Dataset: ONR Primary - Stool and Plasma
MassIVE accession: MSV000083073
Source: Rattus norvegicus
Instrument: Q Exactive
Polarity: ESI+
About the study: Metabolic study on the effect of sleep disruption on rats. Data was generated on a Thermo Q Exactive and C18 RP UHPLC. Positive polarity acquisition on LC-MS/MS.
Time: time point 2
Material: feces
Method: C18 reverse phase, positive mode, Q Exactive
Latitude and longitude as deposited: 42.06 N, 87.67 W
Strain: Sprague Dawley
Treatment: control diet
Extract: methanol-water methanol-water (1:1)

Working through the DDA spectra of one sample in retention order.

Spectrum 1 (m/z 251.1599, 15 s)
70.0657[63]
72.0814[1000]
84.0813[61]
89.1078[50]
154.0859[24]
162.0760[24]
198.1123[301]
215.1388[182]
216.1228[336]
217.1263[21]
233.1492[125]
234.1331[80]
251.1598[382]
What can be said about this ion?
Likely formula C10H22N2O5 ([M+H]+, ion C10H23N2O5+). Class: Organooxygen compounds.
Ranked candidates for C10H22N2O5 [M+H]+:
5% NCCCCNCC(=O)C(O)C(O)C(O)CO (in silico)
4% NCCCCNC1C(O)OC(CO)C(O)C1O (in silico)
4% NCCCCNCC1(O)OC(CO)C(O)C1O (in silico)
3% NCCCCNC(C=O)C(O)C(O)C(O)CO (in silico)
84% none of these
Assigned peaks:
70.0657 C4H8N+
72.0814 C4H10N+
84.0813 C5H10N+
89.1078 C4H13N2+
198.1123 C10H16NO3+ (loss of 2 H2O + NH3)
215.1388 C10H19N2O3+ (loss of 2 H2O)
216.1228 C10H18NO4+ (loss of H2O + NH3)
233.1492 C10H21N2O4+ (loss of H2O)
234.1331 C10H20NO5+ (loss of NH3)
251.1598 C10H23N2O5+ (precursor)

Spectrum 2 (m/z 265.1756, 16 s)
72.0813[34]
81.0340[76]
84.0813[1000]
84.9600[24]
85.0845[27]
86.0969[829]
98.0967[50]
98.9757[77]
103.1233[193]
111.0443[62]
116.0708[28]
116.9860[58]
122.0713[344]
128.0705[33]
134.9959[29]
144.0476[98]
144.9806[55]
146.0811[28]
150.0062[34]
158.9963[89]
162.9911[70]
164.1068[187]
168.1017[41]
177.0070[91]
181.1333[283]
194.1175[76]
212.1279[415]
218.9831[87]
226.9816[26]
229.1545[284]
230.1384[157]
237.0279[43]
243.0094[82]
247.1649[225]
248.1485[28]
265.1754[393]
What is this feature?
Likely formula C11H24N2O5 ([M+H]+, ion C11H25N2O5+). Class: Organooxygen compounds.
Ranked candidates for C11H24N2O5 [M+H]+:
13% NCCCCCNCC(=O)C(O)C(O)C(O)CO (in silico)
3% NCCCCCNC(C=O)C(O)C(O)C(O)CO (in silico)
84% none of these
Assigned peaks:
81.0340 C5H5O+
84.0813 C5H10N+
86.0969 C5H12N+
98.0967 C6H12N+
103.1233 C5H15N2+
111.0443 C6H7O2+
164.1068 C10H14NO+
168.1017 C9H14NO2+ (loss of C2H11NO3)
181.1333 C10H17N2O+ (loss of CH8O4)
194.1175 C11H16NO2+ (loss of H9NO3)
212.1279 C11H18NO3+ (loss of 2 H2O + NH3)
229.1545 C11H21N2O3+ (loss of 2 H2O)
230.1384 C11H20NO4+ (loss of H2O + NH3)
247.1649 C11H23N2O4+ (loss of H2O)
265.1754 C11H25N2O5+ (precursor)

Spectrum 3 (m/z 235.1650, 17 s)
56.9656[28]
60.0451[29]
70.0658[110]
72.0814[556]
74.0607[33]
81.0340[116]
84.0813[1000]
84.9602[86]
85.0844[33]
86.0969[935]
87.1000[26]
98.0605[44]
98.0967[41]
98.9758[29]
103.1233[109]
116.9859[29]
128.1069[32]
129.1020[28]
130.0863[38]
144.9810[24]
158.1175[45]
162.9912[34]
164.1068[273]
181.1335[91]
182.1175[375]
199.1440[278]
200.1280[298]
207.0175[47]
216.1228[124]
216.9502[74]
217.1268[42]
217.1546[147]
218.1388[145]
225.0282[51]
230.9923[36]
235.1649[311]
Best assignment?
Likely formula C10H22N2O4 ([M+H]+, ion C10H23N2O4+). Class: Organooxygen compounds.
Ranked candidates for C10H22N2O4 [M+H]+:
39% 1-(5-aminopentylamino)-3,4,5-trihydroxypentan-2-one, NCCCCCNCC(=O)C(O)C(O)CO
3% NCCCCCNCC1OC(O)C(O)C1O (in silico)
58% none of these
Assigned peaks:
70.0658 C4H8N+
72.0814 C4H10N+
81.0340 C5H5O+
84.0813 C5H10N+
86.0969 C5H12N+
98.0605 C5H8NO+
98.0967 C6H12N+
103.1233 C5H15N2+
158.1175 C8H16NO2+ (loss of C2H7NO2)
164.1068 C10H14NO+ (loss of H9NO3)
181.1335 C10H17N2O+ (loss of 3 H2O)
182.1175 C10H16NO2+ (loss of 2 H2O + NH3)
199.1440 C10H19N2O2+ (loss of 2 H2O)
200.1280 C10H18NO3+ (loss of H2O + NH3)
217.1546 C10H21N2O3+ (loss of H2O)
218.1388 C10H20NO4+ (loss of NH3)
235.1649 C10H23N2O4+ (precursor)

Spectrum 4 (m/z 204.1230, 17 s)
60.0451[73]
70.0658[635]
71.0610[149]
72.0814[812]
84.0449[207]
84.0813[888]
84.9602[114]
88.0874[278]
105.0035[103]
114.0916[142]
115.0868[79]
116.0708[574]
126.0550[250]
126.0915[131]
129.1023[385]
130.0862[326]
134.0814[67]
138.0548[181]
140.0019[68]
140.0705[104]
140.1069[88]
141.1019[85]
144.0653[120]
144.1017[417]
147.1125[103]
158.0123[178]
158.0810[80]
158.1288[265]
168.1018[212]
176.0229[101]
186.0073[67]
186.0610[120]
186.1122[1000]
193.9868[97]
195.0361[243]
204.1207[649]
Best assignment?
No annotation.

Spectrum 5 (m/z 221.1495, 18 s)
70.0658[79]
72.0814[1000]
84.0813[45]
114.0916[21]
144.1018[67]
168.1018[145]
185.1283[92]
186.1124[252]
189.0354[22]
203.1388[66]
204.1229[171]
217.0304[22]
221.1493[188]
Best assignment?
Likely formula C9H20N2O4 ([M+H]+, ion C9H21N2O4+). Class: Organooxygen compounds.
Ranked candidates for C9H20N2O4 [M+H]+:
18% NCCCCNCC(=O)C(O)C(O)CO (in silico)
7% 2-(4-aminobutylamino)oxane-3,4,5-triol, NCCCCNC1OCC(O)C(O)C1O
75% none of these
Assigned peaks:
70.0658 C4H8N+
72.0814 C4H10N+
84.0813 C5H10N+
144.1018 C7H14NO2+ (loss of C2H7NO2)
168.1018 C9H14NO2+ (loss of 2 H2O + NH3)
185.1283 C9H17N2O2+ (loss of 2 H2O)
186.1124 C9H16NO3+ (loss of H2O + NH3)
203.1388 C9H19N2O3+ (loss of H2O)
204.1229 C9H18NO4+ (loss of NH3)
221.1493 C9H21N2O4+ (precursor)

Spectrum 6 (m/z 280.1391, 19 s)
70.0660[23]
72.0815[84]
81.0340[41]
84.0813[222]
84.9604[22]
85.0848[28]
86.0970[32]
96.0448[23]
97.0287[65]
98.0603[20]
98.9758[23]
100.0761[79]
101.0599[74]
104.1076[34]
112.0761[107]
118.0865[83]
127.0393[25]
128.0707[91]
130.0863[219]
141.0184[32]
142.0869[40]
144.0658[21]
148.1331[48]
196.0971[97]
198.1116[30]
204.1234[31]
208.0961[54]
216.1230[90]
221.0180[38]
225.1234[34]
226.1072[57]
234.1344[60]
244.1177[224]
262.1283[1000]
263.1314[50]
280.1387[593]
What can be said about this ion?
Likely formula C11H21NO7 ([M+H]+, ion C11H22NO7+).
Ranked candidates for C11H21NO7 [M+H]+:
14% CC(C)C(NCC(=O)C(O)C(O)C(O)CO)C(=O)O
11% N-(1-Deoxy-1-fructosyl)valine, CC(C)C(NCC1(O)OC(CO)C(O)C1O)C(=O)O
9% N-(1-deoxy-fructopyranos-1-yl)-valine betaine, CC(C)C(NCC1(O)OCC(O)C(O)C1O)C(=O)O
66% none of these
Assigned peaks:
72.0815 C4H10N+
81.0340 C5H5O+
84.0813 C5H10N+
97.0287 C5H5O2+
100.0761 C5H10NO+
101.0599 C5H9O2+
112.0761 C6H10NO+
118.0865 C5H12NO2+
128.0707 C6H10NO2+
130.0863 C6H12NO2+
142.0869 C7H12NO2+
148.1331 C7H18NO2+
196.0971 C10H14NO3+ (loss of CH8O4)
216.1230 C10H18NO4+ (loss of CH2O2 + H2O)
226.1072 C11H16NO4+ (loss of 3 H2O)
234.1344 C10H20NO5+ (loss of CH2O2)
244.1177 C11H18NO5+ (loss of 2 H2O)
262.1283 C11H20NO6+ (loss of H2O)
280.1387 C11H22NO7+ (precursor)

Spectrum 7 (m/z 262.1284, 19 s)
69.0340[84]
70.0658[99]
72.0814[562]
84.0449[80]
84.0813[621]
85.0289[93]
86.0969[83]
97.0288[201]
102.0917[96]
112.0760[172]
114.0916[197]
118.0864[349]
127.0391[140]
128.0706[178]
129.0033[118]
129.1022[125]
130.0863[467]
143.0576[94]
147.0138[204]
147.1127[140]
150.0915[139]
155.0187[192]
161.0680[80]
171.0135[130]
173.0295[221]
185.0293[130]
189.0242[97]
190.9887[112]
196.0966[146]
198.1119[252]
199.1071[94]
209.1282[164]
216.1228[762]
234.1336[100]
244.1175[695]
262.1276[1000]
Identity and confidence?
Composition C11H20NO6+; not identified further. May be an in-source fragment of 6.
Assigned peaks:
69.0340 C4H5O+
70.0658 C4H8N+
72.0814 C4H10N+
84.0449 C4H6NO+
84.0813 C5H10N+
85.0289 C4H5O2+
86.0969 C5H12N+
97.0288 C5H5O2+
102.0917 C5H12NO+
112.0760 C6H10NO+
114.0916 C6H12NO+
118.0864 C5H12NO2+
127.0391 C6H7O3+
128.0706 C6H10NO2+
130.0863 C6H12NO2+
150.0915 C9H12NO+
196.0966 C10H14NO3+ (loss of CH6O3)
198.1119 C10H16NO3+ (loss of CH2O2 + H2O)
216.1228 C10H18NO4+ (loss of CH2O2)
234.1336 C10H20NO5+ (loss of CO)
244.1175 C11H18NO5+ (loss of H2O)
262.1276 C11H20NO6+ (precursor)

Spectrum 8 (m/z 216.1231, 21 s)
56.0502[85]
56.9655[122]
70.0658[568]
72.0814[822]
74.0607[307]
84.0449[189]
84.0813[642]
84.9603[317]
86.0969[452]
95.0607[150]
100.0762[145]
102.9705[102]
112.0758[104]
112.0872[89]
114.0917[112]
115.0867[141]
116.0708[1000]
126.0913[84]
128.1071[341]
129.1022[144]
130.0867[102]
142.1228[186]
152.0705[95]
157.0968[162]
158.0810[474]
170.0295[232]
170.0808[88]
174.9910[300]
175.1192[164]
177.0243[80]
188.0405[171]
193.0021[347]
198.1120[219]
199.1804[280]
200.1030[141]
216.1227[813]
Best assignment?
Composition C10H18NO4+; not identified further.
Assigned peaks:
56.0502 C3H6N+
70.0658 C4H8N+
72.0814 C4H10N+
74.0607 C3H8NO+
84.0449 C4H6NO+
84.0813 C5H10N+
86.0969 C5H12N+
100.0762 C5H10NO+
112.0758 C6H10NO+
114.0917 C6H12NO+
116.0708 C5H10NO2+
126.0913 C7H12NO+ (loss of C3H6O3)
128.1071 C7H14NO+ (loss of C3H4O3)
130.0867 C6H12NO2+ (loss of C4H6O2)
142.1228 C8H16NO+ (loss of C2H2O3)
152.0705 C8H10NO2+ (loss of C2H8O2)
158.0810 C7H12NO3+ (loss of C3H6O)
170.0808 C8H12NO3+ (loss of C2H6O)
198.1120 C10H16NO3+ (loss of H2O)
216.1227 C10H18NO4+ (precursor)

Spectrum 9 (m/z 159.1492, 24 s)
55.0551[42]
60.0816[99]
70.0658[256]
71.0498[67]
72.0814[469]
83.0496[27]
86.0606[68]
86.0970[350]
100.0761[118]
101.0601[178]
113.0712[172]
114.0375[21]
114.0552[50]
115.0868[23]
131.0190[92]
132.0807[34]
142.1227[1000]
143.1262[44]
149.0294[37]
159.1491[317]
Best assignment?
Likely formula C8H18N2O ([M+H]+, ion C8H19N2O+). Class: Carboximidic acids and derivatives.
Ranked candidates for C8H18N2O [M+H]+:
12% CCC=C(O)NCCCCN (in silico)
88% none of these
Assigned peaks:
55.0551 C4H7+
60.0816 C3H10N+ (loss of C5H9NO)
70.0658 C4H8N+ (loss of C4H11NO)
71.0498 C4H7O+ (loss of C4H12N2)
72.0814 C4H10N+ (loss of C4H9NO)
86.0606 C4H8NO+ (loss of C4H11N)
86.0970 C5H12N+ (loss of C3H7NO)
100.0761 C5H10NO+ (loss of C3H9N)
142.1227 C8H16NO+ (loss of NH3)
159.1491 C8H19N2O+ (precursor)

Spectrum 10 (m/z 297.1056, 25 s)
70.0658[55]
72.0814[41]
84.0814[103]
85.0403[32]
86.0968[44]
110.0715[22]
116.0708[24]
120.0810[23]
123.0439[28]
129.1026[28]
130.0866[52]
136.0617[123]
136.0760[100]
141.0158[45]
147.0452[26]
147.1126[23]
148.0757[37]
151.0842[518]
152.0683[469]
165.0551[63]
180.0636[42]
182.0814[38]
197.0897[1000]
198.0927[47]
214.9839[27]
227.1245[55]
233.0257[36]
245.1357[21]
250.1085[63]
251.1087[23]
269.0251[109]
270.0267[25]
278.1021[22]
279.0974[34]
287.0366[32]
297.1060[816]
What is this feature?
Likely formula C11H18N2O6 ([M+Na]+, ion C11H18N2NaO6+).
Assigned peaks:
70.0658 C4H8N+
72.0814 C4H10N+
84.0814 C5H10N+
86.0968 C5H12N+
130.0866 C6H12NO2+
136.0760 C8H10NO+
141.0158 C4H6NaO4+
151.0842 C6H12N2NaO+
152.0683 C6H11NNaO2+
165.0551 C9H9O3+
180.0636 C7H11NNaO3+
197.0897 C7H14N2NaO3+
297.1060 C11H18N2NaO6+ (precursor)

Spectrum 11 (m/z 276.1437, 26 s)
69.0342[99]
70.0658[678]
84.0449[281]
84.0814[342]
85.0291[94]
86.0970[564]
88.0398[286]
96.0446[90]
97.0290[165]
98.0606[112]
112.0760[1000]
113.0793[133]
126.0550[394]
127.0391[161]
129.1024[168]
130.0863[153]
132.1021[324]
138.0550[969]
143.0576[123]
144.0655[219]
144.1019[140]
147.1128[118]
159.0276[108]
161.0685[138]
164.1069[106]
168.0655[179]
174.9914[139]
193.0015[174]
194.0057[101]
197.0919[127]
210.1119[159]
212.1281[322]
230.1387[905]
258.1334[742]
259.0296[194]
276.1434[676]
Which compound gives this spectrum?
Composition C12H22NO6+; not identified further.
Ranked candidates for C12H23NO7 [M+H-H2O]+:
14% CC(C)CC(NCC(=O)C(O)C(O)C(O)CO)C(=O)O
86% none of these
Assigned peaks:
69.0342 C4H5O+
70.0658 C4H8N+
84.0449 C4H6NO+
84.0814 C5H10N+
85.0291 C4H5O2+
86.0970 C5H12N+
88.0398 C3H6NO2+
96.0446 C5H6NO+
97.0290 C5H5O2+
98.0606 C5H8NO+
112.0760 C6H10NO+
126.0550 C6H8NO2+
127.0391 C6H7O3+
130.0863 C6H12NO2+
132.1021 C6H14NO2+
138.0550 C7H8NO2+
144.0655 C6H10NO3+
144.1019 C7H14NO2+
164.1069 C10H14NO+
210.1119 C11H16NO3+ (loss of CH6O3)
212.1281 C11H18NO3+ (loss of CH2O2 + H2O)
230.1387 C11H20NO4+ (loss of CH2O2)
258.1334 C12H20NO5+ (loss of H2O)
276.1434 C12H22NO6+ (precursor)

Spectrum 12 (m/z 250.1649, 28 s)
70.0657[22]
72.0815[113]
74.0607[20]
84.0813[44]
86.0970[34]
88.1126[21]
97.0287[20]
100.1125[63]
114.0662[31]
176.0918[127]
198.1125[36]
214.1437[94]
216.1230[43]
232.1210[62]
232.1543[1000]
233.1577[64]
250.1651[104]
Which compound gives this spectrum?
Likely formula C11H23NO5 ([M+H]+, ion C11H24NO5+). Class: Organooxygen compounds.
Ranked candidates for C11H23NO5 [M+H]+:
24% 3-[butyl(methyl)amino]-6-(hydroxymethyl)oxane-2,4,5-triol, CCCCN(C)C1C(O)OC(CO)C(O)C1O
11% 3,4,5,6-tetrahydroxy-2-(pentylamino)hexanal, CCCCCNC(C=O)C(O)C(O)C(O)CO
4% CCC(C)N(C)C1C(O)OC(CO)C(O)C1O
61% none of these
Assigned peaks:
72.0815 C4H10N+
84.0813 C5H10N+
100.1125 C6H14N+
176.0918 C7H14NO4+ (loss of C4H10O)
214.1437 C11H20NO3+ (loss of 2 H2O)
216.1230 C10H18NO4+ (loss of CH6O)
232.1543 C11H22NO4+ (loss of H2O)
250.1651 C11H24NO5+ (precursor)

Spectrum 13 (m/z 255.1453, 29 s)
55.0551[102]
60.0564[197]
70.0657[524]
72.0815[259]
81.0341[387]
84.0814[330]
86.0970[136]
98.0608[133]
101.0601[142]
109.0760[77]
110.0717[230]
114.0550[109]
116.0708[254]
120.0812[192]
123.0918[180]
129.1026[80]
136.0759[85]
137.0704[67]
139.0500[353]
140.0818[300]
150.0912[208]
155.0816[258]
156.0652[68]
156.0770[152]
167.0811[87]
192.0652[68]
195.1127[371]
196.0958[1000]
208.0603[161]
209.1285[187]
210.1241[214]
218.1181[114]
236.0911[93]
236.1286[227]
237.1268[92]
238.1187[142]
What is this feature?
Best ion formula, uncertain: C11H19N4O3+.
Assigned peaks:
55.0551 C4H7+
70.0657 C4H8N+
72.0815 C4H10N+
81.0341 C5H5O+
84.0814 C5H10N+
86.0970 C5H12N+
98.0608 C5H8NO+
101.0601 C5H9O2+
109.0760 C6H9N2+
110.0717 C5H8N3+
114.0550 C5H8NO2+
116.0708 C5H10NO2+
120.0812 C8H10N+
123.0918 C7H11N2+
129.1026 C6H13N2O+
136.0759 C8H10NO+
137.0704 C7H9N2O+
139.0500 C6H7N2O2+
140.0818 C6H10N3O+
150.0912 C9H12NO+
155.0816 C7H11N2O2+
156.0652 C7H10NO3+ (loss of C4H9N3)
156.0770 C6H10N3O2+ (loss of C5H9NO)
167.0811 C8H11N2O2+ (loss of C3H8N2O)
195.1127 C10H15N2O2+ (loss of CH4N2O)
196.0958 C8H12N4O2+•
210.1241 C10H16N3O2+ (loss of CH3NO)
238.1187 C11H16N3O3+ (loss of NH3)

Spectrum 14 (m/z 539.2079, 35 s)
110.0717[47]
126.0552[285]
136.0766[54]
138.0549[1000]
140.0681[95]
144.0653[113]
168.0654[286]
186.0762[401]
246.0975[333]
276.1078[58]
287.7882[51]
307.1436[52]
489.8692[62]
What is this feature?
Level 3: related to the [M+H]+ ion of (NAG)(NAM)-None, CC(=O)NC1C(OC2C(CO)OC(O)C(NC(C)=O)C2OC(C)C(=O)O)OC(CO)C(O)C1O, with +C2H2O (+42.0106 Da). Likely C21H34N2O14, observed as [M+H]+. Treat the relationship as a lead only.
Assigned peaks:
126.0552 C6H8NO2+
138.0549 C7H8NO2+
144.0653 C6H10NO3+
168.0654 C8H10NO3+
186.0762 C8H12NO4+
246.0975 C10H16NO6+
276.1078 C11H18NO7+

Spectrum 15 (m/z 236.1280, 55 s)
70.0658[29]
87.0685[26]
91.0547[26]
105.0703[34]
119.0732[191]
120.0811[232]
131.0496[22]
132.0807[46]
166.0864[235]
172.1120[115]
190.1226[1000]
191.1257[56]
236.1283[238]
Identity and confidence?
Likely formula C13H17NO3 ([M+H]+, ion C13H18NO3+). Class: Carboxylic acids and derivatives.
Ranked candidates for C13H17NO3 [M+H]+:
19% CC(=O)C(C)NC(Cc1ccccc1)C(=O)O (in silico)
81% none of these
Assigned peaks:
119.0732 C8H9N+•
120.0811 C8H10N+
132.0807 C9H10N+
166.0864 C9H12NO2+ (loss of C4H6O)
172.1120 C12H14N+ (loss of CH2O2 + H2O)
190.1226 C12H16NO+ (loss of CH2O2)
236.1283 C13H18NO3+ (precursor)

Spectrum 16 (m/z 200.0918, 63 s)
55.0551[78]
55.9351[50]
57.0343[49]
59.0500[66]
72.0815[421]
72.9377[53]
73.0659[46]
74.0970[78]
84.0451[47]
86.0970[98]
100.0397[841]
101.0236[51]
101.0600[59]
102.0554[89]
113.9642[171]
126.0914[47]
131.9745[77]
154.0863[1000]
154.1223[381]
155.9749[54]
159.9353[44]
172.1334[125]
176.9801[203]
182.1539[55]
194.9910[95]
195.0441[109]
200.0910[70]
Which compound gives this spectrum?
Composition C9H14NO4+; not identified further.
Ranked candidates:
41% 2-(3-carboxypropanoylamino)-3-methylbutanoic acid, CC(C)C(NC(=O)CCC(=O)O)C(=O)O as [M+H-H2O]+
3% 2-(2,5-dihydroxypyrrol-1-yl)-3-methylbutanoic acid, CC(C)C(C(=O)O)n1c(O)ccc1O as [M+H]+
56% none of these
Assigned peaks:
55.0551 C4H7+
57.0343 C3H5O+
59.0500 C3H7O+
72.0815 C4H10N+
84.0451 C4H6NO+
86.0970 C5H12N+
100.0397 C4H6NO2+
101.0236 C4H5O3+ (loss of C5H9NO)
101.0600 C5H9O2+ (loss of C4H5NO2)
102.0554 C4H8NO2+ (loss of C5H6O2)
126.0914 C7H12NO+ (loss of C2H2O3)
154.0863 C8H12NO2+ (loss of CH2O2)
200.0910 C9H14NO4+ (precursor)

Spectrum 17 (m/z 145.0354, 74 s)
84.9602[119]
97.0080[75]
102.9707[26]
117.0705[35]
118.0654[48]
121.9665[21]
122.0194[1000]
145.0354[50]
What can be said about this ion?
No confident match or formula.

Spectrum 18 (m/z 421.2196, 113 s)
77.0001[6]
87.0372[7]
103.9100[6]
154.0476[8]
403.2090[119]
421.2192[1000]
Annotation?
Composition C21H34NaO7+; not identified further.
Assigned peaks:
77.0001 C3H2NaO+
403.2090 C21H32NaO6+ (loss of H2O)
421.2192 C21H34NaO7+ (precursor)
